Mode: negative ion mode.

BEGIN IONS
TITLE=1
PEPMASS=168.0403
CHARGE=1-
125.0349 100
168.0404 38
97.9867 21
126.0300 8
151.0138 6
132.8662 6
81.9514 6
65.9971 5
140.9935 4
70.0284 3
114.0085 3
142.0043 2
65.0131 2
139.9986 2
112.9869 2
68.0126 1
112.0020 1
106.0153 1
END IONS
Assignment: Best formula C6H7N3O3 as [M-H]-; not identified further.
Peaks: 168.0404 precursor; 126.0300 C4H4N3O2- (loss of C2H2O); 125.0349 C5H5N2O2- (loss of HNCO); 97.9867 C3NO3- (loss of C3H6N2); 65.9971 C3NO-

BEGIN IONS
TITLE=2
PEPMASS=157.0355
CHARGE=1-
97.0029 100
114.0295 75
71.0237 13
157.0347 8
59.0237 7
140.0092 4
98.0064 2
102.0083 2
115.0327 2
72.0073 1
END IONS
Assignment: C4H6N4O3, seen as [M-H]-. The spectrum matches Allantoin, NC(=O)NC1NC(=O)NC1=O (MSI level 2). Alternative with the same formula: allantonin (NC(=O)Nc1[nH]c(=O)[nH]c1O).
Peaks: 157.0347 precursor; 140.0092 C4H2N3O3- (loss of NH3); 114.0295 C3H4N3O2- (loss of HNCO); 97.0029 C3HN2O2- (loss of CH4N2O); 71.0237 C2H3N2O- (loss of C2H2N2O2)

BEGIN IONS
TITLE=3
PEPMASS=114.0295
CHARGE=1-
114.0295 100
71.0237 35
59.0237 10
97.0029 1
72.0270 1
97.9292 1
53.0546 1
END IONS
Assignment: C3H4N3O2-; most likely C3H5N3O2 as [M-H]-. No structure assigned. (p = 0.91).
Peaks: 114.0295 precursor; 97.0029 C3HN2O2- (loss of NH3); 71.0237 C2H3N2O- (loss of HNCO)
Possible structures for C3H5N3O2 [M-H]- (probability): 1-Aminohydantoin, NN1CC(=O)NC1=O: 32%; none of these: 68%

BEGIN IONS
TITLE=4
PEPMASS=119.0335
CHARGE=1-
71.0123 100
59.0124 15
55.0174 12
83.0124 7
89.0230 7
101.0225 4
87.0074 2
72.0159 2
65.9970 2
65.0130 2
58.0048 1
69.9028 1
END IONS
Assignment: Ion formula C4H7O4-; adduct and structure open. (p = 0.92).
Peaks: 89.0230 C3H5O3- (loss of CH2O); 83.0124 C4H3O2- (loss of 2 H2O); 71.0123 C3H3O2- (loss of CH4O2); 59.0124 C2H3O2- (loss of C2H4O2); 55.0174 C3H3O- (loss of CH2O2 + H2O)

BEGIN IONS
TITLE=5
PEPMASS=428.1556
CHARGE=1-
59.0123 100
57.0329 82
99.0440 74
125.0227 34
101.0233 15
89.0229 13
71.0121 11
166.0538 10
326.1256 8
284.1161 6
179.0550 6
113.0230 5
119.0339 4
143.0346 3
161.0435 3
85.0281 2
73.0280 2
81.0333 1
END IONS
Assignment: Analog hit: Thalictricoside | O=[N+]([O-])CCc1ccc(OC2OC(COC3OCC(O)C(O)C3O)C(O)C(O)C2O)cc1 | [M-H]- | delta -31.9898 | -O2. That gives C19H27NO10 ([M-H]-). The formula is firmer than the structure.
Peaks: 143.0346 C6H7O4-; 125.0227 C6H5O3-; 113.0230 C5H5O3-; 101.0233 C4H5O3-; 99.0440 C5H7O2-; 89.0229 C3H5O3-; 85.0281 C4H5O2-; 81.0333 C5H5O-; 73.0280 C3H5O2-; 71.0121 C3H3O2-; 59.0123 C2H3O2-; 57.0329 C3H5O-

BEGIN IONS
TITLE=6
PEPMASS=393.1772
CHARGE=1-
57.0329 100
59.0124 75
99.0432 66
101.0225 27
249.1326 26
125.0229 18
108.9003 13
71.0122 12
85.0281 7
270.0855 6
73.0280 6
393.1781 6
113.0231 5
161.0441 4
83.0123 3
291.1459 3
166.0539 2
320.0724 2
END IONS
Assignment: C17H29O10-; most likely C17H30O10 as [M-H]-. No structure assigned. (p = 0.99).
Peaks: 249.1326 C11H21O6-; 161.0441 C6H9O5-; 125.0229 C6H5O3-; 113.0231 C5H5O3-; 101.0225 C4H5O3-; 99.0432 C5H7O2-; 85.0281 C4H5O2-; 73.0280 C3H5O2-; 71.0122 C3H3O2-; 59.0124 C2H3O2-; 57.0329 C3H5O-
Possible structures for C17H30O10 [M-H]- (probability): CCCC(C)OC1OC(COC(=O)CC(C)(O)CC(=O)O)C(O)C(O)C1O: 34%; CC(C)CCOC1OC(COC(=O)CC(C)(O)CC(=O)O)C(O)C(O)C1O (in silico): 3%; none of these: 63%

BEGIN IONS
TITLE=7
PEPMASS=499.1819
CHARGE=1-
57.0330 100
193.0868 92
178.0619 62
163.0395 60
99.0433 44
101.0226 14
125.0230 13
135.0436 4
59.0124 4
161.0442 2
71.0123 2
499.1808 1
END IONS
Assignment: C23H31O12-; most likely C23H32O12 as [M-H]-. No structure assigned. (p = 0.99).
Peaks: 499.1808 precursor; 193.0868 C11H13O3-; 163.0395 C9H7O3-; 135.0436 C8H7O2-; 125.0230 C6H5O3-; 101.0226 C4H5O3-; 99.0433 C5H7O2-; 57.0330 C3H5O-
Possible structures for C23H32O12 [M-H]- (probability): C=CCc1cc(OC)c(OC2OC(COC(=O)CC(C)(O)CC(=O)O)C(O)C(O)C2O)c(OC)c1 (in silico): 14%; none of these: 86%

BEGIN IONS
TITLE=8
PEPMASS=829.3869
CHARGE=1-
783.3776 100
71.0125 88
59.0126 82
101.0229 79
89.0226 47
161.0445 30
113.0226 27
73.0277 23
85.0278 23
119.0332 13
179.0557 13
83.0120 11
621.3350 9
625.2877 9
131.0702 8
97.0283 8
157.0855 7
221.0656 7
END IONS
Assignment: C40H61O18-; most likely C39H60O16 as [M+HCOO]-. No structure assigned. (p = 0.93).
Peaks: 783.3776 C39H59O16- (loss of CH2O2); 625.2877 C24H49O18-; 621.3350 C37H49O8-; 221.0656 C8H13O7-; 179.0557 C6H11O6-; 161.0445 C6H9O5-; 157.0855 C8H13O3-; 131.0702 C6H11O3-; 119.0332 C4H7O4-; 113.0226 C5H5O3-; 101.0229 C4H5O3-; 97.0283 C5H5O2-; 89.0226 C3H5O3-; 85.0278 C4H5O2-; 83.0120 C4H3O2-; 73.0277 C3H5O2-; 71.0125 C3H3O2-; 59.0126 C2H3O2-

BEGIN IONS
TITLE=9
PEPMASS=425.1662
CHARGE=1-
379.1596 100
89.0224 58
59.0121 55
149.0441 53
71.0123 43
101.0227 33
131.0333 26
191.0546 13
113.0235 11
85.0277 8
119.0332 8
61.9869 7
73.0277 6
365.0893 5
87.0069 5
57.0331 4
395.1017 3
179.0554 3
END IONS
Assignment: Ion formula C17H29O12-; adduct and structure open. (p = 0.99).
Peaks: 379.1596 C16H27O10- (loss of CH2O2); 191.0546 C7H11O6-; 149.0441 C5H9O5-; 131.0333 C5H7O4-; 119.0332 C4H7O4-; 113.0235 C5H5O3-; 101.0227 C4H5O3-; 89.0224 C3H5O3-; 87.0069 C3H3O3-; 85.0277 C4H5O2-; 73.0277 C3H5O2-; 71.0123 C3H3O2-; 59.0121 C2H3O2-

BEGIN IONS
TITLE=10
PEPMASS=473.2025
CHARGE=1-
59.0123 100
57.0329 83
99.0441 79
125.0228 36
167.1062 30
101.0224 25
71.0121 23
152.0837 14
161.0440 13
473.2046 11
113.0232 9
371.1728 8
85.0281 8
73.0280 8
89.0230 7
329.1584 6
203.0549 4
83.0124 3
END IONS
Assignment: C22H33O11-; most likely C22H34O11 as [M-H]-. No structure assigned. (p = 0.99).
Peaks: 329.1584 C16H25O7-; 167.1062 C10H15O2-; 161.0440 C6H9O5-; 125.0228 C6H5O3-; 113.0232 C5H5O3-; 101.0224 C4H5O3-; 99.0441 C5H7O2-; 89.0230 C3H5O3-; 85.0281 C4H5O2-; 73.0280 C3H5O2-; 71.0121 C3H3O2-; 59.0123 C2H3O2-; 57.0329 C3H5O-

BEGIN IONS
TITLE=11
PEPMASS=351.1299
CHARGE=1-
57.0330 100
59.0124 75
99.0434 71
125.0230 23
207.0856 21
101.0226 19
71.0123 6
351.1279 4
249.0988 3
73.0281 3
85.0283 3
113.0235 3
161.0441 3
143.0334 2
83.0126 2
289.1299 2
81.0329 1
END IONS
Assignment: C14H23O10-; most likely C14H24O10 as [M-H]-. No structure assigned. (p = 0.99).
Peaks: 351.1279 precursor; 207.0856 C8H15O6-; 125.0230 C6H5O3-; 101.0226 C4H5O3-; 99.0434 C5H7O2-; 71.0123 C3H3O2-; 59.0124 C2H3O2-; 57.0330 C3H5O-
Possible structures for C14H24O10 [M-H]- (probability): CCOC1OC(COC(=O)CC(C)(O)CC(=O)O)C(O)C(O)C1O: 26%; CCOC1OC(CO)C(OC(=O)CC(C)(O)CC(=O)O)C(O)C1O: 5%; none of these: 69%

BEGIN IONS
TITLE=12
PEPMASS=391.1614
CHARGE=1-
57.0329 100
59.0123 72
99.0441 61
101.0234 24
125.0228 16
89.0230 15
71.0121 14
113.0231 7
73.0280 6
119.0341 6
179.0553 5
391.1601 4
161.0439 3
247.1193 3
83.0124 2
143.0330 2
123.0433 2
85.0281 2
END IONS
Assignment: C17H27O10-; most likely C17H28O10 as [M-H]-. No structure assigned. (p = 0.99).
Peaks: 391.1601 precursor; 179.0553 C6H11O6-; 125.0228 C6H5O3-; 119.0341 C4H7O4-; 113.0231 C5H5O3-; 101.0234 C4H5O3-; 99.0441 C5H7O2-; 89.0230 C3H5O3-; 73.0280 C3H5O2-; 71.0121 C3H3O2-; 59.0123 C2H3O2-; 57.0329 C3H5O-
Possible structures for C17H28O10 [M-H]- (probability): CC(C)=CCOC1OC(COC(=O)CC(C)(O)CC(=O)O)C(O)C(O)C1O (in silico): 8%; C=CC(C)(C)OC1OC(COC(=O)CC(C)(O)CC(=O)O)C(O)C(O)C1O (in silico): 7%; none of these: 85%

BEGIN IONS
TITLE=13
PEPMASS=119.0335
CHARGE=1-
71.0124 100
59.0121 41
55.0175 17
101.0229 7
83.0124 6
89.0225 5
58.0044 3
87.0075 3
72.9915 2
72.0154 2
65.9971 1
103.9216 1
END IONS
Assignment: Ion formula C4H7O4-; adduct and structure open. (p = 0.92).
Peaks: 101.0229 C4H5O3- (loss of H2O); 89.0225 C3H5O3- (loss of CH2O); 83.0124 C4H3O2- (loss of 2 H2O); 71.0124 C3H3O2- (loss of CH4O2); 59.0121 C2H3O2- (loss of C2H4O2); 55.0175 C3H3O- (loss of CH2O2 + H2O)

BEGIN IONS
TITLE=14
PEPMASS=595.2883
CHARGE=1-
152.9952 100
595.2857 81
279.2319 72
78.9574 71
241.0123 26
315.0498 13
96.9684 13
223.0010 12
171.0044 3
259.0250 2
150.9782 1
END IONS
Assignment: lysophosphatidylinositol; LPI 18:2; C27H49O12P; [M-H]-.
Peaks: 595.2857 precursor; 315.0498 C16H11O7-; 279.2319 C18H31O2-; 152.9952 C3H6O5P-; 96.9684 H2O4P-; 78.9574 O3P-

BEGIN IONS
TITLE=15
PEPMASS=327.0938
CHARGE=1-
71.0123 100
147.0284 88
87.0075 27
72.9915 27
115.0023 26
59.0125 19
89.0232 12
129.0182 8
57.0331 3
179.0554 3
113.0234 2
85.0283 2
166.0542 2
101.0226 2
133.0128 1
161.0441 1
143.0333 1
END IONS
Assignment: C11H19O11-; most likely C11H20O11 as [M-H]-. No structure assigned. (p = 0.98).
Peaks: 147.0284 C5H7O5-; 129.0182 C5H5O4-; 115.0023 C4H3O4-; 89.0232 C3H5O3-; 87.0075 C3H3O3-; 72.9915 C2HO3-; 71.0123 C3H3O2-; 59.0125 C2H3O2-
Possible structures for C11H20O11 [M-H]- (probability): O=C(O)C(O)C(OC1OC(CO)C(O)C(O)C1O)C(O)CO: 9%; O=C(O)C(O)C(OC1OC(C(O)CO)C(O)C1O)C(O)CO (in silico): 3%; none of these: 88%

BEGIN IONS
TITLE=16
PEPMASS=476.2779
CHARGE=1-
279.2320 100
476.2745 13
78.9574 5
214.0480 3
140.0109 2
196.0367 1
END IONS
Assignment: Level 3: LPE 18:2 | C23H44NO7P | [M-H]-.
Peaks: 476.2745 precursor; 279.2320 C18H31O2-; 78.9574 O3P-

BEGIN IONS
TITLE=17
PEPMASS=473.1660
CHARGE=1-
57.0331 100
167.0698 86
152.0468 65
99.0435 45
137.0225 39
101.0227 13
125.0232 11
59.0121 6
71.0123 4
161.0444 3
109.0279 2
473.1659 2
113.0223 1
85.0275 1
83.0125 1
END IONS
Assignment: C21H29O12-; most likely C21H30O12 as [M-H]-. No structure assigned. (p = 0.99).
Peaks: 473.1659 precursor; 167.0698 C9H11O3-; 137.0225 C7H5O3-; 125.0232 C6H5O3-; 101.0227 C4H5O3-; 99.0435 C5H7O2-; 59.0121 C2H3O2-; 57.0331 C3H5O-
Possible structures for C21H30O12 [M-H]- (probability): COc1cc(C)cc(OC)c1OC1OC(COC(=O)CC(C)(O)CC(=O)O)C(O)C(O)C1O (in silico): 16%; none of these: 84%

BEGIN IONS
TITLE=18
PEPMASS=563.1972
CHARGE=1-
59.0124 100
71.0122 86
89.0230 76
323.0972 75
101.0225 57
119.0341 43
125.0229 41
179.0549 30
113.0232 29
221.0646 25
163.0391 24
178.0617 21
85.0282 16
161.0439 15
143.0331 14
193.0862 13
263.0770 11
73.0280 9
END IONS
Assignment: Ion formula C24H35O15-; adduct and structure open. (p = 0.99).
Peaks: 323.0972 C12H19O10-; 263.0770 C10H15O8-; 221.0646 C8H13O7-; 193.0862 C11H13O3-; 179.0549 C6H11O6-; 163.0391 C9H7O3-; 161.0439 C6H9O5-; 143.0331 C6H7O4-; 125.0229 C6H5O3-; 119.0341 C4H7O4-; 113.0232 C5H5O3-; 101.0225 C4H5O3-; 89.0230 C3H5O3-; 85.0282 C4H5O2-; 73.0280 C3H5O2-; 71.0122 C3H3O2-; 59.0124 C2H3O2-

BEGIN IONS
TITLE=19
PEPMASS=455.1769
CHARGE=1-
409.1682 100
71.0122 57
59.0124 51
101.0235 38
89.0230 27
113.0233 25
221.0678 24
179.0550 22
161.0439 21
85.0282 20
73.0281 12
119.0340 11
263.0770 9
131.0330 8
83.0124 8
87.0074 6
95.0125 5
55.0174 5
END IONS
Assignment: Ion formula C18H31O13-; adduct and structure open. (p = 0.98).
Peaks: 409.1682 C17H29O11- (loss of CH2O2); 263.0770 C10H15O8-; 179.0550 C6H11O6-; 161.0439 C6H9O5-; 131.0330 C5H7O4-; 119.0340 C4H7O4-; 113.0233 C5H5O3-; 101.0235 C4H5O3-; 95.0125 C5H3O2-; 89.0230 C3H5O3-; 87.0074 C3H3O3-; 85.0282 C4H5O2-; 83.0124 C4H3O2-; 73.0281 C3H5O2-; 71.0122 C3H3O2-; 59.0124 C2H3O2-; 55.0174 C3H3O-

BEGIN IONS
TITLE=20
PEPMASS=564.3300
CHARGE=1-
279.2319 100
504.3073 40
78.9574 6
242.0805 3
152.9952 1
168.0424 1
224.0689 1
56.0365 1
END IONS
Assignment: Level 3: LPC 18:2 | C26H50NO7P | [M+HCOO]-.
Peaks: 504.3073 C25H47NO7P- (loss of C2H4O2); 279.2319 C18H31O2-; 78.9574 O3P-

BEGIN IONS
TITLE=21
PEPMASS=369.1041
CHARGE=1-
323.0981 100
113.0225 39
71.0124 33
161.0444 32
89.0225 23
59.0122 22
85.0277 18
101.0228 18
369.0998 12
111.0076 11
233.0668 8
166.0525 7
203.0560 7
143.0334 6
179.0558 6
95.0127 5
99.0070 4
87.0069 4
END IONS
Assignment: Ion formula C13H21O12-; adduct and structure open. (p = 1.00).
Peaks: 369.0998 precursor; 323.0981 C12H19O10- (loss of CH2O2); 203.0560 C8H11O6-; 179.0558 C6H11O6-; 161.0444 C6H9O5-; 143.0334 C6H7O4-; 113.0225 C5H5O3-; 111.0076 C5H3O3-; 101.0228 C4H5O3-; 99.0070 C4H3O3-; 95.0127 C5H3O2-; 89.0225 C3H5O3-; 87.0069 C3H3O3-; 85.0277 C4H5O2-; 71.0124 C3H3O2-; 59.0122 C2H3O2-

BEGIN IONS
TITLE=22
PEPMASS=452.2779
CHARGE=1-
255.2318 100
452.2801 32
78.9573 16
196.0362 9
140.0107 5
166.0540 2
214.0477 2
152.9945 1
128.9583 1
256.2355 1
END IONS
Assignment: LPE 16:0, C21H44NO7P, [M-H]-; lysophosphatidylethanolamine by its class-specific fragments.
Peaks: 255.2318 C16H31O2-; 196.0362 C5H11NO5P-; 140.0107 C2H7NO4P-; 78.9573 O3P-

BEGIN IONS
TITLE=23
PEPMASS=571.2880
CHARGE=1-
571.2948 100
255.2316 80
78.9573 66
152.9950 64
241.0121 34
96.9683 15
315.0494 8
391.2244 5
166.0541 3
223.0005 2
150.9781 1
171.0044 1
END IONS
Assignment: Lipid: LPI 16:0 (C25H49O12P, [M-H]-).
Peaks: 391.2244 C19H36O6P-; 255.2316 C16H31O2-; 152.9950 C3H6O5P-; 96.9683 H2O4P-; 78.9573 O3P-

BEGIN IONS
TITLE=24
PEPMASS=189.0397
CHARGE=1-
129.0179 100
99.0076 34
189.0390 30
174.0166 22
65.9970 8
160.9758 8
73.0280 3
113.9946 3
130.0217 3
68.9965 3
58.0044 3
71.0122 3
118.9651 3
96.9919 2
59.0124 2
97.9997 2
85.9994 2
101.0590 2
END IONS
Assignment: Ion formula C7H9O6-; adduct and structure open. (p = 1.00).
Peaks: 189.0390 precursor; 129.0179 C5H5O4- (loss of C2H4O2); 99.0076 C4H3O3- (loss of C3H6O3)

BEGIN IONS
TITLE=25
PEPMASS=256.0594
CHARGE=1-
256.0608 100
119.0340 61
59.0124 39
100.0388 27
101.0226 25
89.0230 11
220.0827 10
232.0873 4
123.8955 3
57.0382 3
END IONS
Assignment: Neutral formula C8H15NO6 ([M+Cl]-); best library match N-acetylglucosamine, SMILES CC(=O)NC1C(O)OC(CO)C(O)C1O. Alternative with the same formula: N-Acetyl-D-Mannosamine (CC(=O)NC(C=O)C(O)C(O)C(O)CO).
Peaks: 119.0340 C4H7O4-; 101.0226 C4H5O3-; 100.0388 C4H6NO2-; 59.0124 C2H3O2-

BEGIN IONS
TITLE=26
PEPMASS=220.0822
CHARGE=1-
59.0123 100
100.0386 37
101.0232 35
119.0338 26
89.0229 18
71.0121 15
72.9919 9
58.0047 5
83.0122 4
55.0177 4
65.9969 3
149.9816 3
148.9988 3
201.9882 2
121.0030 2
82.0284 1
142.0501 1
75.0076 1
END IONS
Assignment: C8H15NO6, seen as [M-H]-. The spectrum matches N-acetylglucosamine, CC(=O)NC1C(O)OC(CO)C(O)C1O (MSI level 2). The isomer N-Acetyl-D-Mannosamine (CC(=O)NC(C=O)C(O)C(O)C(O)CO) fits about as well.
Peaks: 142.0501 C6H8NO3- (loss of C2H6O3); 119.0338 C4H7O4-; 101.0232 C4H5O3-; 100.0386 C4H6NO2-; 89.0229 C3H5O3-; 83.0122 C4H3O2-; 82.0284 C4H4NO-; 72.9919 C2HO3-; 71.0121 C3H3O2-; 59.0123 C2H3O2-; 55.0177 C3H3O-

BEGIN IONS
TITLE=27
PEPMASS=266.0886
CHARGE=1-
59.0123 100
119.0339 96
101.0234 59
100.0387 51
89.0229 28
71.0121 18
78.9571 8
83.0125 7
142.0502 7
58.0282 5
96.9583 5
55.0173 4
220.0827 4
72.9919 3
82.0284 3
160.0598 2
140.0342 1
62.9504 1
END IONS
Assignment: Neutral formula C8H15NO6 ([M+HCOO]-); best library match N-acetylglucosamine, SMILES CC(=O)NC1C(O)OC(CO)C(O)C1O. The spectrum does not separate it from N-Acetyl-D-Mannosamine (CC(=O)NC(C=O)C(O)C(O)C(O)CO).
Peaks: 160.0598 C6H10NO4-; 142.0502 C6H8NO3-; 140.0342 C6H6NO3-; 119.0339 C4H7O4-; 101.0234 C4H5O3-; 100.0387 C4H6NO2-; 89.0229 C3H5O3-; 83.0125 C4H3O2-; 82.0284 C4H4NO-; 72.9919 C2HO3-; 71.0121 C3H3O2-; 59.0123 C2H3O2-; 58.0282 C2H4NO-; 55.0173 C3H3O-

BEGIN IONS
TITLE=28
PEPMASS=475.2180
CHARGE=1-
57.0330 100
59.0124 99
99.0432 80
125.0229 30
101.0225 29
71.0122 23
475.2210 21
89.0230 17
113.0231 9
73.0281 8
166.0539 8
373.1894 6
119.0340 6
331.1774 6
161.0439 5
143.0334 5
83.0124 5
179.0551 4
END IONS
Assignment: C22H35O11-; most likely C22H36O11 as [M-H]-. No structure assigned. (p = 0.99).
Peaks: 161.0439 C6H9O5-; 143.0334 C6H7O4-; 125.0229 C6H5O3-; 119.0340 C4H7O4-; 113.0231 C5H5O3-; 101.0225 C4H5O3-; 99.0432 C5H7O2-; 89.0230 C3H5O3-; 83.0124 C4H3O2-; 73.0281 C3H5O2-; 71.0122 C3H3O2-; 59.0124 C2H3O2-; 57.0330 C3H5O-

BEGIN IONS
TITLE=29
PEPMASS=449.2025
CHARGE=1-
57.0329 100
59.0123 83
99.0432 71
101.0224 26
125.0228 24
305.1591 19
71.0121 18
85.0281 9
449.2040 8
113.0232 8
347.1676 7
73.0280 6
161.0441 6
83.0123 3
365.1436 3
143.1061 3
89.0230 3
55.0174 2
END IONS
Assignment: C20H33O11-; most likely C20H34O11 as [M-H]-. No structure assigned. (p = 0.99).
Peaks: 449.2040 precursor; 347.1676 C16H27O8-; 305.1591 C14H25O7-; 161.0441 C6H9O5-; 125.0228 C6H5O3-; 113.0232 C5H5O3-; 101.0224 C4H5O3-; 99.0432 C5H7O2-; 85.0281 C4H5O2-; 73.0280 C3H5O2-; 71.0121 C3H3O2-; 59.0123 C2H3O2-; 57.0329 C3H5O-
